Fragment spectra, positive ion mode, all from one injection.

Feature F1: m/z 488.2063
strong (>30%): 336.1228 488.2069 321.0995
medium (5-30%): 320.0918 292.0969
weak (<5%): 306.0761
The ion is C29H30NO6+. CE 27.5.
Peaks:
488.2069 C29H30NO6+ (precursor)
336.1228 C20H18NO4+
321.0995 C19H15NO4+•
320.0918 C19H14NO4+
292.0969 C18H14NO3+

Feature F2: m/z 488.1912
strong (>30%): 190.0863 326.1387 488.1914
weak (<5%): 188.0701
The ion is C25H30NO9+. Class: Protoberberine alkaloids and derivatives. CE 27.5.
Peaks:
488.1914 C25H30NO9+ (precursor)
326.1387 C19H20NO4+
190.0863 C11H12NO2+

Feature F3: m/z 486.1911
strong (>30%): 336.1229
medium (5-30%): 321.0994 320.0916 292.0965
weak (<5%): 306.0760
The ion is C29H28NO6+. Class: Protoberberine alkaloids and derivatives. CE 27.5.
Peaks:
336.1229 C20H18NO4+
321.0994 C19H15NO4+•
320.0916 C19H14NO4+
292.0965 C18H14NO3+

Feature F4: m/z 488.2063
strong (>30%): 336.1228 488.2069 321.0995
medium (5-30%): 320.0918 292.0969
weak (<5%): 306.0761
The ion is C29H30NO6+. CE 27.5.
Peaks:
488.2069 C29H30NO6+ (precursor)
336.1228 C20H18NO4+
321.0995 C19H15NO4+•
320.0918 C19H14NO4+
292.0969 C18H14NO3+

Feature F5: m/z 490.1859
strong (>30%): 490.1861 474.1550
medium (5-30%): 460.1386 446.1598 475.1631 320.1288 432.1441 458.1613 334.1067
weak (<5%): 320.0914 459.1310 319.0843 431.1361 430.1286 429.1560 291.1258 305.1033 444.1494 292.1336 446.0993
The ion is C28H28NO7+. CE 27.5.
Peaks:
490.1861 C28H28NO7+ (precursor)
475.1631 C27H25NO7+•
474.1550 C27H24NO7+ loss of CH4
460.1386 C26H22NO7+ loss of C2H6
458.1613 C27H24NO6+ loss of CH4O
446.1598 C26H24NO6+ loss of C2H4O
432.1441 C25H22NO6+ loss of C3H6O
430.1286 C25H20NO6+ loss of C3H8O
334.1067 C20H16NO4+
320.1288 C20H18NO3+
320.0914 C19H14NO4+

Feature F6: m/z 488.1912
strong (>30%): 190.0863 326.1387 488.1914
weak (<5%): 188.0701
The ion is C25H30NO9+. Class: Protoberberine alkaloids and derivatives. CE 27.5.
Peaks:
488.1914 C25H30NO9+ (precursor)
326.1387 C19H20NO4+
190.0863 C11H12NO2+

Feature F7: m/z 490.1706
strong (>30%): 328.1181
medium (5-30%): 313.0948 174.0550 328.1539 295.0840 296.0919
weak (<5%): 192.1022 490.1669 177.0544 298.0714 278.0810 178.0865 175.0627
The ion is C24H28NO10+. CE 27.5.
Peaks:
490.1669 C24H28NO10+ (precursor)
328.1539 C19H22NO4+
328.1181 C18H18NO5+
313.0948 C17H15NO5+•
298.0714 C16H12NO5+
296.0919 C17H14NO4+
192.1022 C11H14NO2+
177.0544 C10H9O3+
174.0550 C10H8NO2+

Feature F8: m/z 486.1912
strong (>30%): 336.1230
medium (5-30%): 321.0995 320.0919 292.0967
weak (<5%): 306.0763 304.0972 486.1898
The ion is C29H28NO6+. Class: Protoberberine alkaloids and derivatives. CE 27.5.
Peaks:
486.1898 C29H28NO6+ (precursor)
336.1230 C20H18NO4+
321.0995 C19H15NO4+•
320.0919 C19H14NO4+
292.0967 C18H14NO3+

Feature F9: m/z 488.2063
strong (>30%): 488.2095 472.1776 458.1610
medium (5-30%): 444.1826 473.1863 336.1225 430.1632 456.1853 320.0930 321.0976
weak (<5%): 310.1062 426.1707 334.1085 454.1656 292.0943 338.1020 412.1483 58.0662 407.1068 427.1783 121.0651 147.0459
The ion is C29H30NO6+. CE 27.5.
Peaks:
488.2095 C29H30NO6+ (precursor)
472.1776 C28H26NO6+ loss of CH4
458.1610 C27H24NO6+ loss of C2H6
444.1826 C27H26NO5+ loss of C2H4O
426.1707 C27H24NO4+ loss of C2H6O2
336.1225 C20H18NO4+
334.1085 C20H16NO4+
320.0930 C19H14NO4+

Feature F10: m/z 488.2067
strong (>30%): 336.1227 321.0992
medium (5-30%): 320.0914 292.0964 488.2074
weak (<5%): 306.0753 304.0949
The ion is C29H30NO6+. CE 27.5.
Peaks:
488.2074 C29H30NO6+ (precursor)
336.1227 C20H18NO4+
321.0992 C19H15NO4+•
320.0914 C19H14NO4+
292.0964 C18H14NO3+

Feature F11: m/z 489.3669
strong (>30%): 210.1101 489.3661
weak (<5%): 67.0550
No confident match or formula. CE 27.5.

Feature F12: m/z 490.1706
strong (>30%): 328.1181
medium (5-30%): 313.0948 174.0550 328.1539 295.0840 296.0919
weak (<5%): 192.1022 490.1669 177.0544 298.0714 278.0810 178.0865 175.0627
The ion is C24H28NO10+. CE 27.5.
Peaks:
490.1669 C24H28NO10+ (precursor)
328.1539 C19H22NO4+
328.1181 C18H18NO5+
313.0948 C17H15NO5+•
298.0714 C16H12NO5+
296.0919 C17H14NO4+
192.1022 C11H14NO2+
177.0544 C10H9O3+
174.0550 C10H8NO2+

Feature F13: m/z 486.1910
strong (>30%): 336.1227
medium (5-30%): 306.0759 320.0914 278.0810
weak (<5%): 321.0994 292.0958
The ion is C29H28NO6+. Class: Protoberberine alkaloids and derivatives. CE 27.5.
Peaks:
336.1227 C20H18NO4+
320.0914 C19H14NO4+
306.0759 C18H12NO4+
278.0810 C17H12NO3+

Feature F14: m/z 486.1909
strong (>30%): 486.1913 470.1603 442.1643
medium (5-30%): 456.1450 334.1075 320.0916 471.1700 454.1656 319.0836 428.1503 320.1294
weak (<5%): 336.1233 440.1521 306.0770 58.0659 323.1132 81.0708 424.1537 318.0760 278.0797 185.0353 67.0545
C29H28NO6+; most likely C29H28NO6 as [M]+. No structure assigned. CE 27.5.
Peaks:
486.1913 C29H28NO6+ (precursor)
471.1700 C28H25NO6+•
470.1603 C28H24NO6+ loss of CH4
456.1450 C27H22NO6+ loss of C2H6
454.1656 C28H24NO5+ loss of CH4O
442.1643 C27H24NO5+ loss of C2H4O
428.1503 C26H22NO5+ loss of C3H6O
424.1537 C27H22NO4+ loss of C2H6O2
336.1233 C20H18NO4+
334.1075 C20H16NO4+
320.1294 C20H18NO3+
320.0916 C19H14NO4+
319.0836 C19H13NO4+•
306.0770 C18H12NO4+
81.0708 C6H9+
58.0659 C3H8N+
Structure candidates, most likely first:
0.08 COc1ccc(Cc2c3[n+](cc4c(OC)c(OC)ccc24)CCc2cc4c(cc2-3)OCO4)cc1OC as [M]+ (in silico)
0.06 COc1cc(Cc2c3[n+](cc4c(OC)c(OC)ccc24)CCc2cc4c(cc2-3)OCO4)cc(OC)c1 as [M]+
0.04 COc1cc(C)c(-c2nc(C)cc3cc4c(c(O)c23)C(=O)c2c(O)cc(O)cc2C4(C)C)c(OC)c1 as [M+H]+
0.04 COc1cccc(Cc2c3[n+](cc4c(OC)c(OC)ccc24)CCc2cc4c(cc2-3)OCO4)c1OC as [M]+ (in silico)
0.78 not listed

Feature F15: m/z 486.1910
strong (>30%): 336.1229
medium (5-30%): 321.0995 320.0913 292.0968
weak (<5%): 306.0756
The ion is C29H28NO6+. Class: Protoberberine alkaloids and derivatives. CE 27.5.
Peaks:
336.1229 C20H18NO4+
321.0995 C19H15NO4+•
320.0913 C19H14NO4+
306.0756 C18H12NO4+
292.0968 C18H14NO3+

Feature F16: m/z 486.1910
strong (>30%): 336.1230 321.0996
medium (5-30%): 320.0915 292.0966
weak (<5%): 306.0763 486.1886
The ion is C29H28NO6+. Class: Protoberberine alkaloids and derivatives. CE 27.5.
Peaks:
486.1886 C29H28NO6+ (precursor)
336.1230 C20H18NO4+
321.0996 C19H15NO4+•
320.0915 C19H14NO4+
292.0966 C18H14NO3+

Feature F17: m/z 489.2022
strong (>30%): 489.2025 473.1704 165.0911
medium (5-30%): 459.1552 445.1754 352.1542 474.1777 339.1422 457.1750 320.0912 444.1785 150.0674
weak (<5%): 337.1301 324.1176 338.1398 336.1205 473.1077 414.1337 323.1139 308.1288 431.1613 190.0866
The ion is C28H29N2O6+. CE 27.5.
Peaks:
489.2025 C28H29N2O6+ (precursor)
474.1777 C27H26N2O6+•
473.1704 C27H25N2O6+ loss of CH4
459.1552 C26H23N2O6+ loss of C2H6
457.1750 C27H25N2O5+ loss of CH4O
445.1754 C26H25N2O5+ loss of C2H4O
431.1613 C25H23N2O5+ loss of C3H6O
414.1337 C25H20NO5+ loss of C3H9NO
352.1542 C21H22NO4+
338.1398 C20H20NO4+
337.1301 C20H19NO4+•
320.0912 C19H14NO4+
308.1288 C19H18NO3+
190.0866 C11H12NO2+
165.0911 C10H13O2+
150.0674 C9H10O2+•

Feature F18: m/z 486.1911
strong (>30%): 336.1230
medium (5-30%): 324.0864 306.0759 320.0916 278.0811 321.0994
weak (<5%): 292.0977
The ion is C29H28NO6+. CE 27.5.
Peaks:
336.1230 C20H18NO4+
324.0864 C18H14NO5+
320.0916 C19H14NO4+
306.0759 C18H12NO4+
278.0811 C17H12NO3+

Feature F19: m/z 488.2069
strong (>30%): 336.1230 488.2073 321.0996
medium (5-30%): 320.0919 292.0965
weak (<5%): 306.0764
The ion is C29H30NO6+. CE 27.5.
Peaks:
488.2073 C29H30NO6+ (precursor)
336.1230 C20H18NO4+
321.0996 C19H15NO4+•
320.0919 C19H14NO4+
292.0965 C18H14NO3+

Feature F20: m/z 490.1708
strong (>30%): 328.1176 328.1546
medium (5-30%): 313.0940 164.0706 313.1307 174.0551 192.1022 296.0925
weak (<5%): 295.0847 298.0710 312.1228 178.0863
The ion is C24H28NO10+. CE 27.5.
Peaks:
328.1546 C19H22NO4+
328.1176 C18H18NO5+
313.0940 C17H15NO5+•
296.0925 C17H14NO4+
192.1022 C11H14NO2+
174.0551 C10H8NO2+
164.0706 C9H10NO2+

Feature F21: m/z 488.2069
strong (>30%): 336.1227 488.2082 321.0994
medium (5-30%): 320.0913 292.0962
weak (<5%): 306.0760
The ion is C29H30NO6+. CE 27.5.
Peaks:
488.2082 C29H30NO6+ (precursor)
336.1227 C20H18NO4+
321.0994 C19H15NO4+•
320.0913 C19H14NO4+
292.0962 C18H14NO3+

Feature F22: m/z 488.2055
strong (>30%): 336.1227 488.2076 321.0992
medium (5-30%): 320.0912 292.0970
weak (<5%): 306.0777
The ion is C29H30NO6+. CE 27.5.
Peaks:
488.2076 C29H30NO6+ (precursor)
336.1227 C20H18NO4+
321.0992 C19H15NO4+•
320.0912 C19H14NO4+
292.0970 C18H14NO3+

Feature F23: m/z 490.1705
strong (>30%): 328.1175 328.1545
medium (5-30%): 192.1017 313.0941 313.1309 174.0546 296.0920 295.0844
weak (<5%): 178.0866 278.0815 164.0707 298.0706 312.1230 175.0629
The ion is C24H28NO10+. CE 27.5.
Peaks:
328.1545 C19H22NO4+
328.1175 C18H18NO5+
313.0941 C17H15NO5+•
296.0920 C17H14NO4+
278.0815 C17H12NO3+
192.1017 C11H14NO2+
178.0866 C10H12NO2+
174.0546 C10H8NO2+

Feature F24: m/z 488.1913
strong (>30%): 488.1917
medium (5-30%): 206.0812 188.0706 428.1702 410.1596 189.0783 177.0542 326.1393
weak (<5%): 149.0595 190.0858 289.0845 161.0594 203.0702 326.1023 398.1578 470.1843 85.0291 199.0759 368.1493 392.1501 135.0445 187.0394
The ion is C25H30NO9+. CE 27.5.
Peaks:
488.1917 C25H30NO9+ (precursor)
428.1702 C23H26NO7+ loss of C2H4O2
410.1596 C23H24NO6+ loss of C2H6O3
392.1501 C23H22NO5+ loss of C2H8O4
368.1493 C21H22NO5+
326.1393 C19H20NO4+
326.1023 C18H16NO5+
206.0812 C11H12NO3+
203.0702 C12H11O3+
199.0759 C13H11O2+
190.0858 C11H12NO2+
189.0783 C11H11NO2+•
188.0706 C11H10NO2+
187.0394 C11H7O3+
177.0542 C10H9O3+
161.0594 C10H9O2+
149.0595 C9H9O2+
135.0445 C8H7O2+
85.0291 C4H5O2+

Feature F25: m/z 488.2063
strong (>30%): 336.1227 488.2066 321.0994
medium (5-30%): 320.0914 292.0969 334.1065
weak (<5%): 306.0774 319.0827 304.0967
The ion is C29H30NO6+. CE 27.5.
Peaks:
488.2066 C29H30NO6+ (precursor)
336.1227 C20H18NO4+
334.1065 C20H16NO4+
321.0994 C19H15NO4+•
320.0914 C19H14NO4+
306.0774 C18H12NO4+
292.0969 C18H14NO3+

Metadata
Organism listed for the study: Coptis chinensis
Mass spectrometer: Q Exactive
Project: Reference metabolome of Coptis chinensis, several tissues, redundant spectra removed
